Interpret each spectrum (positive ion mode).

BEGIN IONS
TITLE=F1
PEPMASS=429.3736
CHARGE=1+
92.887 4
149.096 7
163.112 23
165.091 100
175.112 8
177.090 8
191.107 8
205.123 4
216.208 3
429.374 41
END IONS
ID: Ion formula C29H49O2+; adduct and structure open. Class: Prenol lipids. (p = 0.98). Retention 7.3 min.
Fragment ions: 149.096 C10H13O+; 163.112 C11H15O+; 165.091 C10H13O2+; 175.112 C12H15O+; 177.090 C11H13O2+; 191.107 C12H15O2+; 205.123 C13H17O2+; 429.374 C29H49O2+ (precursor)

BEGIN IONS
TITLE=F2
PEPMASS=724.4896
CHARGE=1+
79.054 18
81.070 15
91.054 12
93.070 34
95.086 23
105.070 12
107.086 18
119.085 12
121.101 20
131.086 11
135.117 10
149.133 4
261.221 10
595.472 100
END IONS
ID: Ion formula C38H72NNaO8P+; adduct and structure open. This ion alone may not settle the call. (p = 0.97). Retention 7.3 min.
Fragment ions: 79.054 C6H7+; 81.070 C6H9+; 91.054 C7H7+; 93.070 C7H9+; 95.086 C7H11+; 105.070 C8H9+; 107.086 C8H11+; 119.085 C9H11+; 121.101 C9H13+; 131.086 C10H11+; 135.117 C10H15+; 149.133 C11H17+; 261.221 C18H29O+

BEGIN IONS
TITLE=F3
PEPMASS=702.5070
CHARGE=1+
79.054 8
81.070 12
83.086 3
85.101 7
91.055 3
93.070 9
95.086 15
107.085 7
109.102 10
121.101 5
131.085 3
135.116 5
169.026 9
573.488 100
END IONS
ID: Ion formula C38H73NO8P+; adduct and structure open. (p = 0.99). Retention 7.4 min.
Fragment ions: 79.054 C6H7+; 81.070 C6H9+; 85.101 C6H13+; 93.070 C7H9+; 95.086 C7H11+; 107.085 C8H11+; 109.102 C8H13+; 121.101 C9H13+; 135.116 C10H15+; 169.026 C4H10O5P+; 573.488 C37H65O4+

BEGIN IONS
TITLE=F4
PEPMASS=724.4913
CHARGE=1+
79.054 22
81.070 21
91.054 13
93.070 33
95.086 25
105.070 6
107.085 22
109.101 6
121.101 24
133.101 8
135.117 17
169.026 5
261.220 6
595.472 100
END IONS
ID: Ion formula C38H72NNaO8P+; adduct and structure open. This ion alone may not settle the call. (p = 0.93). Retention 7.4 min.
Fragment ions: 79.054 C6H7+; 81.070 C6H9+; 91.054 C7H7+; 93.070 C7H9+; 95.086 C7H11+; 105.070 C8H9+; 107.085 C8H11+; 109.101 C8H13+; 121.101 C9H13+; 133.101 C10H13+; 135.117 C10H15+; 261.220 C16H30NaO+

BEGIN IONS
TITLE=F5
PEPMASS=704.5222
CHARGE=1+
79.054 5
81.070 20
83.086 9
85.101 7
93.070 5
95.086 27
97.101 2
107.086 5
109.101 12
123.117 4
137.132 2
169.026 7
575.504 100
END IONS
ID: Ion formula C38H75NO8P+; adduct and structure open. (p = 1.00). Retention 7.4 min.
Fragment ions: 79.054 C6H7+; 81.070 C6H9+; 83.086 C6H11+; 85.101 C6H13+; 93.070 C7H9+; 95.086 C7H11+; 107.086 C8H11+; 109.101 C8H13+; 123.117 C9H15+; 169.026 C4H10O5P+; 575.504 C37H67O4+

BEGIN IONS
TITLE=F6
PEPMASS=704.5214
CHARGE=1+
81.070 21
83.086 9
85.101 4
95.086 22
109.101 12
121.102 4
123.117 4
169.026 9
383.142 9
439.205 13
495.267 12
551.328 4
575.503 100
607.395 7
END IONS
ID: Ion formula C38H75NO8P+; adduct and structure open. Class: Glycerophospholipids. (p = 0.98). Retention 7.5 min.
Fragment ions: 81.070 C6H9+; 83.086 C6H11+; 85.101 C6H13+; 95.086 C7H11+; 109.101 C8H13+; 121.102 C9H13+; 123.117 C9H15+; 169.026 C4H10O5P+; 575.503 C37H67O4+

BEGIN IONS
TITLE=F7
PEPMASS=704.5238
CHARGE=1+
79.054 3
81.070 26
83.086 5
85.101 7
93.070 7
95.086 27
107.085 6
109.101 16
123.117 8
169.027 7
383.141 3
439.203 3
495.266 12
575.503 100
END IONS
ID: Ion formula C38H75NO8P+; adduct and structure open. Class: Glycerophospholipids. (p = 1.00). Retention 7.6 min.
Fragment ions: 81.070 C6H9+; 83.086 C6H11+; 85.101 C6H13+; 93.070 C7H9+; 95.086 C7H11+; 107.085 C8H11+; 109.101 C8H13+; 123.117 C9H15+; 169.027 C4H10O5P+; 575.503 C37H67O4+

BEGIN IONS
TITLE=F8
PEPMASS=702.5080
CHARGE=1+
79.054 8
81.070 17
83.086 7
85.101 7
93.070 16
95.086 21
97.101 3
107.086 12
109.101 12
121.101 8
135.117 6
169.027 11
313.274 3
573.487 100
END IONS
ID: Ion formula C38H73NO8P+; adduct and structure open. (p = 0.99). Retention 7.6 min.
Fragment ions: 79.054 C6H7+; 81.070 C6H9+; 83.086 C6H11+; 85.101 C6H13+; 93.070 C7H9+; 95.086 C7H11+; 107.086 C8H11+; 109.101 C8H13+; 121.101 C9H13+; 135.117 C10H15+; 169.027 C4H10O5P+; 573.487 C37H65O4+

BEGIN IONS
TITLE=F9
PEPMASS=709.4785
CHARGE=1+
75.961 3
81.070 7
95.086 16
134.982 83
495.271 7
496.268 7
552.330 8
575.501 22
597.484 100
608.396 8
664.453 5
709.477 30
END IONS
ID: C38H71NaO8P+; most likely C38H71O8P as [M+Na]+. No structure assigned. (p = 0.96). Retention 7.6 min.
Fragment ions: 81.070 C6H9+; 95.086 C7H11+; 134.982 CH5NaO4P+; 575.501 C35H68NaO4+; 709.477 C38H71NaO8P+ (precursor)
Chance of each structure for C38H71O8P [M+Na]+: CCCCCC=CCC=CCCCCCCCC(=O)OC(COC(=O)CCCCCCCCCCCCCCC)COP(=O)(O)OC (0.30); CCCCCC=CCC=CCCCCCCCC(=O)OCC(COP(=O)(O)OC)OC(=O)CCCCCCCCCCCCCCC (in silico) (0.05); CCCCCCC=CCC=CCCCCCCCC(=O)OC(COC(=O)CCCCCCCCCCCCCC)COP(=O)(O)OC (0.04); CCCCCC=CCC=CCCCCCCCCCC(=O)OC(COC(=O)CCCCCCCCCCCCC)COP(=O)(O)OC (0.03); other (0.58)

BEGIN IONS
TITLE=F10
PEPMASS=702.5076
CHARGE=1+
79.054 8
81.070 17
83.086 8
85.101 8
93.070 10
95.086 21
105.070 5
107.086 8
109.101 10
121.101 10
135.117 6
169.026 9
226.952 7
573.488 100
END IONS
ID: Ion formula C38H73NO8P+; adduct and structure open. (p = 0.99). Retention 7.7 min.
Fragment ions: 79.054 C6H7+; 81.070 C6H9+; 83.086 C6H11+; 85.101 C6H13+; 93.070 C7H9+; 95.086 C7H11+; 105.070 C8H9+; 107.086 C8H11+; 109.101 C8H13+; 121.101 C9H13+; 135.117 C10H15+; 169.026 C4H10O5P+; 573.488 C37H65O4+

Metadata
Source: Cucumis melo (melon)
Mass spectrometer: Q Exactive
This injection: material: leaves; time: 5 days; treatment: untreated control
Project: bacterized leaves
MassIVE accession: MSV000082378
